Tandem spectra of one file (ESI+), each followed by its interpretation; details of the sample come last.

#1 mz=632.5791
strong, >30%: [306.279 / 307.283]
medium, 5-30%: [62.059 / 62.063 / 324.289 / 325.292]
Unknown. RT 10.8 min.

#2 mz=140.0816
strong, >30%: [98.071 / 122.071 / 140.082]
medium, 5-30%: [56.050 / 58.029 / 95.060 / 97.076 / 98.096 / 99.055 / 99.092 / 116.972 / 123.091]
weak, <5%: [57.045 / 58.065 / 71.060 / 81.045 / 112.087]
Ion C6H10N3O+, likely [M+H]+ of C6H9N3O; structure open. RT 10.8 min.
Annotated peaks: 56.050 = C3H6N+; 57.045 = C2H5N2+; 58.029 = C2H4NO+; 58.065 = C3H8N+; 71.060 = C3H7N2+; 81.045 = C4H5N2+; 95.060 = C5H7N2+; 97.076 = C5H9N2+; 98.071 = C4H8N3+; 99.055 = C4H7N2O+; 112.087 = C5H10N3+; 122.071 = C6H8N3+; 140.082 = C6H10N3O+ precursor

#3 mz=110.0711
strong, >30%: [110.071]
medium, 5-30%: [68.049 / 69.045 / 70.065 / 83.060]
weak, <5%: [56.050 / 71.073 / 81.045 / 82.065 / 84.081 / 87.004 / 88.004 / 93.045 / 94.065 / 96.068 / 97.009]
The ion is C5H8N3+. RT 10.8 min.
Annotated peaks: 56.050 = C3H6N+; 68.049 = C4H6N+; 69.045 = C3H5N2+; 70.065 = C4H8N+; 81.045 = C4H5N2+; 83.060 = C4H7N2+; 93.045 = C5H5N2+; 110.071 = C5H8N3+ precursor

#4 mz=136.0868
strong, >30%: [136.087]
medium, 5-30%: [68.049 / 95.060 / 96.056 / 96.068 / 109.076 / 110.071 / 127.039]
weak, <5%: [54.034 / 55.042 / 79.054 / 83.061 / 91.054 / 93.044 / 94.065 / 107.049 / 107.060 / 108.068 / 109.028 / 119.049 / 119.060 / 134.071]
The ion is C7H10N3+. RT 10.8 min.
Annotated peaks: 54.034 = C3H4N+; 68.049 = C4H6N+; 79.054 = C6H7+; 83.061 = C4H7N2+; 93.044 = C5H5N2+; 94.065 = C6H8N+; 95.060 = C5H7N2+; 96.056 = C4H6N3+; 107.060 = C6H7N2+; 109.076 = C6H9N2+; 110.071 = C5H8N3+; 119.060 = C7H7N2+; 136.087 = C7H10N3+ precursor

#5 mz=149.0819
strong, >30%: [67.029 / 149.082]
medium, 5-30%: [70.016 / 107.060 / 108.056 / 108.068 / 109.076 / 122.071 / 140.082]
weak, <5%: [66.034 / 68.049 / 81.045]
The ion is C7H9N4+. RT 10.8 min.
Annotated peaks: 66.034 = C4H4N+; 67.029 = C3H3N2+; 68.049 = C4H6N+; 81.045 = C4H5N2+; 107.060 = C6H7N2+; 108.056 = C5H6N3+; 108.068 = C6H8N2+•; 109.076 = C6H9N2+; 122.071 = C6H8N3+; 149.082 = C7H9N4+ precursor

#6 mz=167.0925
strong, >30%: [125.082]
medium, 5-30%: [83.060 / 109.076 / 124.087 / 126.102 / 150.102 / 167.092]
Ion C7H11N4O+, likely [M+H]+ of C7H10N4O; structure open. RT 10.8 min.
Annotated peaks: 83.060 = C4H7N2+; 109.076 = C6H9N2+; 124.087 = C6H10N3+; 125.082 = C5H9N4+; 167.092 = C7H11N4O+ precursor
Chance of each structure for C7H10N4O [M+H]+: 6% CC(=O)Nc1nc(C)nc(C)n1 (in silico); 5% CC(=O)Nc1nnc(C)c(C)n1 (in silico); 4% N-[6-(methylamino)pyrimidin-4-yl]acetamide, CNc1cc(NC(C)=O)ncn1; 85% something else

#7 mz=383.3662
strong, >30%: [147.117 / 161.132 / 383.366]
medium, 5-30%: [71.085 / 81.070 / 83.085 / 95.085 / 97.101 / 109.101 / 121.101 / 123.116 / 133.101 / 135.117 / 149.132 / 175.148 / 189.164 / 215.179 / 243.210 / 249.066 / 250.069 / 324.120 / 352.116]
The ion is C28H47+. RT 10.8 min.
Annotated peaks: 71.085 = C5H11+; 81.070 = C6H9+; 83.085 = C6H11+; 95.085 = C7H11+; 97.101 = C7H13+; 109.101 = C8H13+; 121.101 = C9H13+; 123.116 = C9H15+; 133.101 = C10H13+; 135.117 = C10H15+; 147.117 = C11H15+; 149.132 = C11H17+; 161.132 = C12H17+; 175.148 = C13H19+; 189.164 = C14H21+; 215.179 = C16H23+; 243.210 = C18H27+; 383.366 = C28H47+ precursor
Chance of each structure: 26% Campesterol, CC(C)C(C)CCC(C)C1CCC2C3CC=C4CC(O)CCC4(C)C3CCC12C as [M+H-H2O]+; 4% 6alpha-hydroxycampestanol, CC(C)C(C)CCC(C)C1CCC2C3CC(O)C4CC(O)CCC4(C)C3CCC12C as [M+H-2H2O]+; 70% something else

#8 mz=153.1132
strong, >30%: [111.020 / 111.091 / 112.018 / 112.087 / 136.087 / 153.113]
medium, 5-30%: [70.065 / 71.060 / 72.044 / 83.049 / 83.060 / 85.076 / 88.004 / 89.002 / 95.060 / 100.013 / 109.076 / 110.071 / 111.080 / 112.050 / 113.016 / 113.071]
The ion is C7H13N4+. RT 10.8 min.
Annotated peaks: 70.065 = C4H8N+; 71.060 = C3H7N2+; 83.060 = C4H7N2+; 85.076 = C4H9N2+; 95.060 = C5H7N2+; 109.076 = C6H9N2+; 110.071 = C5H8N3+; 111.091 = C6H11N2+; 112.087 = C5H10N3+; 136.087 = C7H10N3+; 153.113 = C7H13N4+ precursor

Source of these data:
Source: Alternaria
Mass spectrometer: Q Exactive
Extract: ethyl acetate
Time: 3 weeks
Material: fungal culture extract
Method: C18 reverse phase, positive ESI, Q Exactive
Study: Chemical and Genetic Fungal Diversity
Tags: LCMS, ALTERNARIA
MassIVE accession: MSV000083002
